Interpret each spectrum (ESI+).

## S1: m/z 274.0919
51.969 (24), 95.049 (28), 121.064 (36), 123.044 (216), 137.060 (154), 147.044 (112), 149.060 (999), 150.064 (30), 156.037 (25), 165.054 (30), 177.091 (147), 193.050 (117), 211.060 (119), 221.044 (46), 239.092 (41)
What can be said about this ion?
C11H16NO7+; most likely C11H12O7 as [M+NH4]+. No structure assigned. (p = 0.86). It comes off at 7.2 min.
Annotated peaks: 123.044: C7H7O2+ | 137.060: C8H9O2+ | 147.044: C9H7O2+ | 149.060: C9H9O2+ | 193.050: C10H9O4+ (CH7NO3 lost) | 211.060: C10H11O5+ (CH5NO2 lost) | 221.044: C11H9O5+ (2 H2O + NH3 lost)

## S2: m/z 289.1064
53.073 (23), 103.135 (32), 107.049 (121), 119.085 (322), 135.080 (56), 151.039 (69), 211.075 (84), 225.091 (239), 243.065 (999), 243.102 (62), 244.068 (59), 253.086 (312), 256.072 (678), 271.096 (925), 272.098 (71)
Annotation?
C16H17O5+; most likely C16H16O5 as [M+H]+. No structure assigned. (p = 0.96). It comes off at 7.2 min.
Annotated peaks: 107.049: C7H7O+ | 119.085: C9H11+ | 135.080: C9H11O+ | 151.039: C8H7O3+ | 211.075: C14H11O2+ (C2H6O3 lost) | 225.091: C15H13O2+ (CH2O2 + H2O lost) | 243.065: C14H11O4+ (C2H6O lost) | 243.102: C15H15O3+ (CH2O2 lost) | 253.086: C16H13O3+ (2 H2O lost) | 256.072: C15H12O4+• | 271.096: C16H15O4+ (H2O lost)

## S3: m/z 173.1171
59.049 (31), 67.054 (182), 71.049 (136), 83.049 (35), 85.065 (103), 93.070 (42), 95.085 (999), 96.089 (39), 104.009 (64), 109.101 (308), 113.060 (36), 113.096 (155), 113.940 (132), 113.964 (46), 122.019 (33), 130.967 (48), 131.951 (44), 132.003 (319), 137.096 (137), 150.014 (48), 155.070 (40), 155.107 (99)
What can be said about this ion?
C9H17O3+; most likely C9H16O3 as [M+H]+. No structure assigned. (p = 0.97). It comes off at 7.2 min.
Annotated peaks: 67.054: C5H7+ | 71.049: C4H7O+ | 85.065: C5H9O+ (C4H8O2 lost) | 93.070: C7H9+ (C2H8O3 lost) | 95.085: C7H11+ (C2H6O3 lost) | 109.101: C8H13+ (CH2O2 + H2O lost) | 113.096: C7H13O+ (C2H4O2 lost) | 137.096: C9H13O+ (2 H2O lost) | 155.107: C9H15O2+ (H2O lost)

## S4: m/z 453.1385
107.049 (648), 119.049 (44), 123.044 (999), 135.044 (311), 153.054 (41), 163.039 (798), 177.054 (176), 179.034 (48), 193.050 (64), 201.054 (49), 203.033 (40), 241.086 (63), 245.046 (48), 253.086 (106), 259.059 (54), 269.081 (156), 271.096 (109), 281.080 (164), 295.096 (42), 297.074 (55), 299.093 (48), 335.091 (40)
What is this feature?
Level 3: C21H24O11 | [M+H]+ | O=C(c1ccc(O)c(C2OC(CO)C(O)C(O)C2O)c1O)C(O)Cc1ccc(O)c(O)c1 or isomer Could also be O=C(Cc1ccc(O)c(O)c1)C(O)c1ccc(O)c(C2OC(CO)C(O)C(O)C2O)c1O. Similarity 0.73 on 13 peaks. It comes off at 7.3 min.
Annotated peaks: 123.044: C7H7O2+ | 135.044: C8H7O2+ | 153.054: C8H9O3+ | 163.039: C9H7O3+ | 177.054: C10H9O3+ | 193.050: C10H9O4+ | 259.059: C14H11O5+ | 269.081: C16H13O4+

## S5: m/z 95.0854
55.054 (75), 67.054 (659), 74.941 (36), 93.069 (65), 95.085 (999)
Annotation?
Ion formula C7H11+; adduct and structure open. (p = 0.99). It comes off at 7.3 min.
Annotated peaks: 55.054: C4H7+ (C3H4 lost) | 67.054: C5H7+ (C2H4 lost) | 95.085: C7H11+ (precursor)

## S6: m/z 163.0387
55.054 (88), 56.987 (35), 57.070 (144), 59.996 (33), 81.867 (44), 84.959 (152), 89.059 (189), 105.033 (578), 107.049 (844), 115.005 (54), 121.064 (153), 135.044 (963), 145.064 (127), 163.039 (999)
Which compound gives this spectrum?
Ion formula C9H7O3+; adduct and structure open. May be an in-source fragment. (p = 1.00). It comes off at 7.3 min.
Annotated peaks: 105.033: C7H5O+ (C2H2O2 lost) | 107.049: C7H7O+ (C2O2 lost) | 135.044: C8H7O2+ (CO lost) | 163.039: C9H7O3+ (precursor)

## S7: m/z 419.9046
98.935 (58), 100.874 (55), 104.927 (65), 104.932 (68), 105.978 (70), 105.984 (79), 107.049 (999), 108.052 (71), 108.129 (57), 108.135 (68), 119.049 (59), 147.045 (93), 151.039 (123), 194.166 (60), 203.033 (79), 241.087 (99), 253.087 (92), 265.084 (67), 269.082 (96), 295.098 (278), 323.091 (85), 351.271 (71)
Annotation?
Unassigned. It comes off at 7.3 min.

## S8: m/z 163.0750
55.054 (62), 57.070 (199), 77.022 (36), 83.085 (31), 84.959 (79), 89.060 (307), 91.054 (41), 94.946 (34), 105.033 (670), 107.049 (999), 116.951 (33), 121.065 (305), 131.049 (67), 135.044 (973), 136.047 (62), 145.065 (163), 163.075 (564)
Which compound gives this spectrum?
Ion formula C10H11O2+; adduct and structure open. (p = 1.00). It comes off at 7.3 min.
Annotated peaks: 55.054: C4H7+ | 91.054: C7H7+ (C3H4O2 lost) | 105.033: C7H5O+ (C3H6O lost) | 107.049: C7H7O+ (C3H4O lost) | 121.065: C8H9O+ (C2H2O lost) | 131.049: C9H7O+ (CH4O lost) | 135.044: C8H7O2+ (C2H4 lost) | 145.065: C10H9O+ (H2O lost) | 163.075: C10H11O2+ (precursor)

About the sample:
The study covers: Aspergillaceae sp., Meruliaceae sp.
Mass spectrometer: Q Exactive Plus
Preparation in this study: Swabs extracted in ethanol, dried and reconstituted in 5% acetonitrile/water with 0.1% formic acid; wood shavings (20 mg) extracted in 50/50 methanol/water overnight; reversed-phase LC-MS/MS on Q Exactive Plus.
Extract: 50/50 methanol/water
Material: unwetted wood shavings
Data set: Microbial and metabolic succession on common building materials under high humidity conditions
Keywords: metabolomics, built environment, wood
Accession: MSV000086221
